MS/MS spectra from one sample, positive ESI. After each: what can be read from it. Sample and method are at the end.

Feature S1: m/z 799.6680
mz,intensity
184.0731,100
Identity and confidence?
Ion C46H92N2O6P+, likely [M+H]+ of C46H91N2O6P; structure open. Likely class: Sphingolipids. Retention time: 8.0 min. Collision energy 23.
Assigned peaks: 184.0731 = C5H15NO4P+

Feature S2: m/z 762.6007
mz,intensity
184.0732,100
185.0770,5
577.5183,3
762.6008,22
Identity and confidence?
[M+H]+ of PC 34:0, C42H84NO8P (rule-based lipid annotation). Only the total of carbons and double bonds is known. Retention time: 8.1 min. Collision energy 23.
Assigned peaks: 762.6008 = C42H85NO8P+ precursor; 184.0732 = C5H15NO4P+

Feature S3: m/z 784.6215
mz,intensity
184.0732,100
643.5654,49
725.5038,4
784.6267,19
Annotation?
Ion formula C45H87NO7P+; adduct and structure open. Likely class: Glycerophospholipids. Retention time: 8.1 min. Collision energy 23.
Assigned peaks: 784.6267 = C45H87NO7P+ precursor; 643.5654 = C42H75O4+; 184.0732 = C5H15NO4P+

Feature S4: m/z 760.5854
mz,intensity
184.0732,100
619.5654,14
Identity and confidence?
Ion formula C42H83NO8P+; adduct and structure open. Likely class: Glycerophospholipids. Retention time: 8.1 min. Collision energy 23.
Assigned peaks: 619.5654 = C40H75O4+; 184.0732 = C5H15NO4P+

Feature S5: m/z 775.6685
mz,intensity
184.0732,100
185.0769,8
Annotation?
Ion C44H92N2O6P+, likely [M+H]+ of C44H91N2O6P; structure open. Likely class: Sphingolipids. Retention time: 8.3 min. Collision energy 23.
Assigned peaks: 184.0732 = C5H15NO4P+

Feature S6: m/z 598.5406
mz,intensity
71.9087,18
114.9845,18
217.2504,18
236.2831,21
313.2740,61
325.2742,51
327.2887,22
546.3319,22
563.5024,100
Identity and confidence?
diacylglycerol; DG 33:1; C36H68O5; [M+NH4]+. Retention time: 8.3 min. Collision energy 23.
Assigned peaks: 563.5024 = C36H67O4+ loss of H2O + NH3; 327.2887 = C20H39O3+; 325.2742 = C20H37O3+; 313.2740 = C19H37O3+

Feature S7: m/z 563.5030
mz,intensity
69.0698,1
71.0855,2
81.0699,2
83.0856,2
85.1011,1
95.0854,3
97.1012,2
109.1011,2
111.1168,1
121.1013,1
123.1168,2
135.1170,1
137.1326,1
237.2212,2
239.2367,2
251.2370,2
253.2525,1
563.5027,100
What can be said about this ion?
Ion formula C36H67O4+; adduct and structure open. Likely class: Glycerolipids. Co-elutes with S6, which gives this ion as a fragment: possibly formed in the source. Retention time: 8.3 min. Collision energy 23.
Assigned peaks: 563.5027 = C36H67O4+ precursor; 253.2525 = C17H33O+; 251.2370 = C17H31O+; 239.2367 = C16H31O+; 237.2212 = C16H29O+; 137.1326 = C10H17+; 135.1170 = C10H15+; 123.1168 = C9H15+; 121.1013 = C9H13+; 111.1168 = C8H15+; 109.1011 = C8H13+; 97.1012 = C7H13+; 95.0854 = C7H11+; 85.1011 = C6H13+; 83.0856 = C6H11+; 81.0699 = C6H9+; 71.0855 = C5H11+; 69.0698 = C5H9+

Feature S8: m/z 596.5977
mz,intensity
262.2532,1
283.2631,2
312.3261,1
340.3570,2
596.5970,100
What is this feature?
Ion formula C38H78NO3+; adduct and structure open. Likely class: Fatty Acyls. Retention time: 8.4 min. Collision energy 23.
Ranked candidates for C38H77NO3 [M+H]+: pentatriacontan-18-yl N-(2-hydroxyethyl)carbamate, CCCCCCCCCCCCCCCCCC(CCCCCCCCCCCCCCCCC)OC(=O)NCCO 0.15; none of these 0.85
Assigned peaks: 596.5970 = C38H78NO3+ precursor; 340.3570 = C22H46NO+; 312.3261 = C20H42NO+; 283.2631 = C18H35O2+; 262.2532 = C18H32N+

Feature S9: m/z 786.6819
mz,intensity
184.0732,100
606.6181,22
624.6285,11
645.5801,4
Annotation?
[M+H]+ of HexCer 40:0;O2, C46H91NO8; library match, given at the level the spectrum supports. (hexosylceramide). Retention time: 8.4 min. Collision energy 23.
Assigned peaks: 624.6285 = C40H82NO3+; 606.6181 = C40H80NO2+; 184.0732 = C9H12O4+•

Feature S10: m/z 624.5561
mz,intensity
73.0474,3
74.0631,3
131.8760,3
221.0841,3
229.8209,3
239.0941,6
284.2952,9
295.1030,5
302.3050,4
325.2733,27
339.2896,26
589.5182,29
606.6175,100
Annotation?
diacylglycerol; DG 17:1_18:1; C38H70O5; [M+NH4]+. Double-bond positions are not determined. Retention time: 8.4 min. Collision energy 23.
Assigned peaks: 589.5182 = C38H69O4+ loss of H2O + NH3; 339.2896 = C21H39O3+; 325.2733 = C20H37O3+; 302.3050 = C18H40NO2+; 284.2952 = C18H38NO+

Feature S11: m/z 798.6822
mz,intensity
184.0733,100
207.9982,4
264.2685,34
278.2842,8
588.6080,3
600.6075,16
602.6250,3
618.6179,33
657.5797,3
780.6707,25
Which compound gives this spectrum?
Head-group and chain ions give hexosylceramide: HexCer 18:1;O2/23:0, C47H91NO8, [M+H]+. Retention time: 8.4 min. Collision energy 23.
Assigned peaks: 780.6707 = C47H90NO7+ loss of H2O; 618.6179 = C41H80NO2+; 600.6075 = C41H78NO+; 278.2842 = C19H36N+; 264.2685 = C18H34N+

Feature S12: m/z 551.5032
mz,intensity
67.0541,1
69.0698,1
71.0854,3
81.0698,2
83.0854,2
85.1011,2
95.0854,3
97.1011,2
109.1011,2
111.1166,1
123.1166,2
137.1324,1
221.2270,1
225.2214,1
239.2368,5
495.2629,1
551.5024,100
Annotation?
Ion formula C35H67O4+; adduct and structure open. Likely class: Glycerolipids. Retention time: 8.5 min. Collision energy 23.
Assigned peaks: 551.5024 = C35H67O4+ precursor; 239.2368 = C16H31O+; 225.2214 = C15H29O+; 221.2270 = C16H29+; 137.1324 = C10H17+; 123.1166 = C9H15+; 111.1166 = C8H15+; 109.1011 = C8H13+; 97.1011 = C7H13+; 95.0854 = C7H11+; 85.1011 = C6H13+; 83.0854 = C6H11+; 81.0698 = C6H9+; 71.0854 = C5H11+; 69.0698 = C5H9+; 67.0541 = C5H7+

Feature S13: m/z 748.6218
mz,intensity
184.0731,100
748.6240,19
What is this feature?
[M+H]+ of PC O-34:0, C42H86NO7P. Retention time: 8.5 min. Collision energy 23.
Assigned peaks: 748.6240 = C42H87NO7P+ precursor; 184.0731 = C5H15NO4P+

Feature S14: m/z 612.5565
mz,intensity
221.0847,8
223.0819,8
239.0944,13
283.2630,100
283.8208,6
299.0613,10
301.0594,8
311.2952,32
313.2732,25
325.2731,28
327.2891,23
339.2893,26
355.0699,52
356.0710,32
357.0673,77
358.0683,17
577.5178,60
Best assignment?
Lipid: DG 34:1 (C37H70O5, [M+NH4]+). Sum composition; the individual chains are not resolved. Retention time: 8.5 min. Collision energy 23.
Assigned peaks: 577.5178 = C37H69O4+ loss of H2O + NH3; 339.2893 = C21H39O3+; 327.2891 = C20H39O3+; 325.2731 = C20H37O3+; 313.2732 = C19H37O3+; 311.2952 = C20H39O2+; 283.2630 = C18H35O2+

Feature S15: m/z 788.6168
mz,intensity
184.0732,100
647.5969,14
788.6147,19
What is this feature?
Ion formula C44H87NO8P+; adduct and structure open. Likely class: Glycerophospholipids. Retention time: 8.6 min. Collision energy 23.
Assigned peaks: 788.6147 = C44H87NO8P+ precursor; 647.5969 = C42H79O4+; 184.0732 = C5H15NO4P+

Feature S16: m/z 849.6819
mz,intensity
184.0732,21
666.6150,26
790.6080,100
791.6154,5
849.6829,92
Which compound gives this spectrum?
[M+Na]+ of SM 43:2;O2, C48H95N2O6P. Retention time: 8.6 min. Collision energy 23.
Assigned peaks: 849.6829 = C48H95N2NaO6P+ precursor; 790.6080 = C45H86NNaO6P+ loss of C3H9N; 666.6150 = C43H81NNaO2+

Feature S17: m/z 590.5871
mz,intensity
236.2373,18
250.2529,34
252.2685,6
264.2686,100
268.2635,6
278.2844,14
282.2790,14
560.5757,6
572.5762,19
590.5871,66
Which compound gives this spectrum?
[M+H-H2O]+ of Cer 39:1;O2, C39H77NO3 (rule-based lipid annotation). Only the total of carbons and double bonds is known. Retention time: 8.6 min. Collision energy 23.
Assigned peaks: 590.5871 = C39H76NO2+ precursor; 572.5762 = C39H74NO+ loss of H2O; 560.5757 = C38H74NO+ loss of CH2O; 282.2790 = C18H36NO+; 278.2844 = C19H36N+; 268.2635 = C17H34NO+; 264.2686 = C18H34N+; 252.2685 = C17H34N+; 250.2529 = C17H32N+; 236.2373 = C16H30N+

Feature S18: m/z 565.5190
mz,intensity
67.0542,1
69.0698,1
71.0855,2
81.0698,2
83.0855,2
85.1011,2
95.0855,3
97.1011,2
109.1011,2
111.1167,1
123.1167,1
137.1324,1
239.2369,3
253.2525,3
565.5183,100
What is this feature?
Ion formula C36H69O4+; adduct and structure open. Likely class: Glycerolipids. Retention time: 8.7 min. Collision energy 23.
Assigned peaks: 565.5183 = C36H69O4+ precursor; 253.2525 = C17H33O+; 239.2369 = C16H31O+; 137.1324 = C10H17+; 123.1167 = C9H15+; 111.1167 = C8H15+; 109.1011 = C8H13+; 97.1011 = C7H13+; 95.0855 = C7H11+; 85.1011 = C6H13+; 83.0855 = C6H11+; 81.0698 = C6H9+; 71.0855 = C5H11+; 69.0698 = C5H9+; 67.0542 = C5H7+

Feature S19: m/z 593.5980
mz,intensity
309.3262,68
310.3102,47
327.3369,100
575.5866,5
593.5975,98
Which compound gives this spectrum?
Ion formula C38H77N2O2+; adduct and structure open. Likely class: Fatty Acyls. Retention time: 8.7 min. Collision energy 23.
Assigned peaks: 593.5975 = C38H77N2O2+ precursor; 575.5866 = C38H75N2O+ loss of H2O; 327.3369 = C20H43N2O+; 310.3102 = C20H40NO+; 309.3262 = C20H41N2+

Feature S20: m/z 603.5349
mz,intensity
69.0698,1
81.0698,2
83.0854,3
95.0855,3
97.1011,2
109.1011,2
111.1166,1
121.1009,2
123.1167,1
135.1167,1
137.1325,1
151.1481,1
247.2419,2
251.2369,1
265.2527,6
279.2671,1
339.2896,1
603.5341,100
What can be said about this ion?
Ion C39H71O4+, likely [M+H-H2O]+ of C39H72O5; structure open. Likely class: Glycerolipids. Retention time: 8.7 min. Collision energy 23.
Assigned peaks: 603.5341 = C39H71O4+ precursor; 339.2896 = C21H39O3+; 265.2527 = C18H33O+; 251.2369 = C17H31O+; 247.2419 = C18H31+; 151.1481 = C11H19+; 137.1325 = C10H17+; 135.1167 = C10H15+; 123.1167 = C9H15+; 121.1009 = C9H13+; 111.1166 = C8H15+; 109.1011 = C8H13+; 97.1011 = C7H13+; 95.0855 = C7H11+; 83.0854 = C6H11+; 81.0698 = C6H9+; 69.0698 = C5H9+

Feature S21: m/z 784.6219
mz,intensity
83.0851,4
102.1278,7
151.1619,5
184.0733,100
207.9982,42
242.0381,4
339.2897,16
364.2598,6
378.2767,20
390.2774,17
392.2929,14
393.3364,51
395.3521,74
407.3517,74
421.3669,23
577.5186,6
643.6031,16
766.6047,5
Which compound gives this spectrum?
Ion formula C45H87NO7P+; adduct and structure open. Likely class: Glycerophospholipids. Retention time: 8.8 min. Collision energy 23.
Assigned peaks: 643.6031 = C43H79O3+; 577.5186 = C37H69O4+; 421.3669 = C27H49O3+; 407.3517 = C26H47O3+; 395.3521 = C25H47O3+; 393.3364 = C25H45O3+; 392.2929 = C20H43NO4P+; 390.2774 = C20H41NO4P+; 378.2767 = C19H41NO4P+; 339.2897 = C21H39O3+; 184.0733 = C5H15NO4P+; 102.1278 = C6H16N+; 83.0851 = C6H11+

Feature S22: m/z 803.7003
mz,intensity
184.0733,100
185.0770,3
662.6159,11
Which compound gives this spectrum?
sphingomyelin; SM 41:0;O2; C46H95N2O6P; [M+H]+. Retention time: 8.9 min. Collision energy 23.
Assigned peaks: 184.0733 = C5H15NO4P+

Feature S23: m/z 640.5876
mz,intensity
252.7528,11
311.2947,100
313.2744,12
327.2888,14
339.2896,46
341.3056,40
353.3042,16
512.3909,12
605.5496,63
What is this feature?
Level 3: DG 36:1 | C39H74O5 | [M+NH4]+. Only the total of carbons and double bonds is known. Retention time: 9.0 min. Collision energy 23.
Assigned peaks: 605.5496 = C39H73O4+ loss of H2O + NH3; 353.3042 = C22H41O3+; 341.3056 = C21H41O3+; 339.2896 = C21H39O3+; 327.2888 = C20H39O3+; 313.2744 = C19H37O3+; 311.2947 = C20H39O2+

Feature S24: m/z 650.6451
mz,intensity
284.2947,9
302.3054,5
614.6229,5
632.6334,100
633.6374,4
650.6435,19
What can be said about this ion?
Ion formula C42H84NO3+; adduct and structure open. Likely class: Sphingolipids. Retention time: 9.1 min. Collision energy 23.
Assigned peaks: 650.6435 = C42H84NO3+ precursor; 632.6334 = C42H82NO2+ loss of H2O; 614.6229 = C42H80NO+ loss of 2 H2O; 302.3054 = C18H40NO2+; 284.2947 = C18H38NO+

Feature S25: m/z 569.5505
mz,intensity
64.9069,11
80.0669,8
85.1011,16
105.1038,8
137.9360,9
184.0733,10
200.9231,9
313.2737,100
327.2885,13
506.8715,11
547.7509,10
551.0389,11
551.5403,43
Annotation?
Ion formula C36H73O4+; adduct and structure open. Likely class: Glycerolipids. Retention time: 9.1 min. Collision energy 23.
Assigned peaks: 551.5403 = C36H71O3+ loss of H2O; 327.2885 = C20H39O3+; 313.2737 = C19H37O3+; 85.1011 = C6H13+

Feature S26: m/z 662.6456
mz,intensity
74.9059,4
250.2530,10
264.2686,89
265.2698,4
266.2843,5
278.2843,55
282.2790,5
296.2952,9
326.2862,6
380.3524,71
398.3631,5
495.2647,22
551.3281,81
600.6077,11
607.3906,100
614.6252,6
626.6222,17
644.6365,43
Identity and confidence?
Level 3: Cer 43:2;O2 | C43H83NO3 | [M+H]+. Retention time: 9.1 min. Collision energy 23.
Assigned peaks: 626.6222 = C43H80NO+ loss of 2 H2O; 600.6077 = C41H78NO+ loss of C2H6O2; 398.3631 = C24H48NO3+; 380.3524 = C24H46NO2+; 296.2952 = C19H38NO+; 282.2790 = C18H36NO+; 278.2843 = C19H36N+; 266.2843 = C18H36N+; 264.2686 = C18H34N+; 250.2530 = C17H32N+

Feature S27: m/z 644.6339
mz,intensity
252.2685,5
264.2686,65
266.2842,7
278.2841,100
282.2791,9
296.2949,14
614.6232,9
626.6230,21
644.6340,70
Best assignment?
Ion formula C43H82NO2+; adduct and structure open. Likely class: Sphingolipids. Retention time: 9.1 min. Collision energy 23.
Assigned peaks: 644.6340 = C43H82NO2+ precursor; 626.6230 = C43H80NO+ loss of H2O; 614.6232 = C42H80NO+ loss of CH2O; 296.2949 = C19H38NO+; 282.2791 = C18H36NO+; 278.2841 = C19H36N+; 266.2842 = C18H36N+; 264.2686 = C18H34N+; 252.2685 = C17H34N+

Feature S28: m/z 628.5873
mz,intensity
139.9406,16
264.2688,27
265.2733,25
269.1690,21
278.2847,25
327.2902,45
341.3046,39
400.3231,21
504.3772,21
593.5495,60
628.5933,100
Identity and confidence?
Precursor ion composition C38H78NO5+; no structure assigned. Retention time: 9.2 min. Collision energy 23.
Assigned peaks: 628.5933 = C38H78NO5+ precursor; 593.5495 = C38H73O4+ loss of H2O + NH3; 341.3046 = C21H41O3+; 327.2902 = C20H39O3+; 278.2847 = C19H36N+; 264.2688 = C18H34N+

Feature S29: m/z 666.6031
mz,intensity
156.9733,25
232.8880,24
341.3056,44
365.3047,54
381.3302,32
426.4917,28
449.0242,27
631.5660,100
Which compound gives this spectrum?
Lipid: DG 18:0_20:2 (C41H76O5, [M+NH4]+). Retention time: 9.2 min. Collision energy 23.
Assigned peaks: 631.5660 = C41H75O4+ loss of H2O + NH3; 365.3047 = C23H41O3+; 341.3056 = C21H41O3+

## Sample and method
Species: Homo sapiens
Acquired on: Thermo Orbitrap Exploris 240
Preparation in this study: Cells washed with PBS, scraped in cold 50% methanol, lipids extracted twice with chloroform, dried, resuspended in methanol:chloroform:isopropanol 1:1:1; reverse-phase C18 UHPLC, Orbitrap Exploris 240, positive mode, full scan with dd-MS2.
Time: 72 hours post infection
Material: cultured fibroblast cells
Treatment: HCMV infection (TB40/E-GFP)
Strain: HFF-hTERT fibroblasts
Data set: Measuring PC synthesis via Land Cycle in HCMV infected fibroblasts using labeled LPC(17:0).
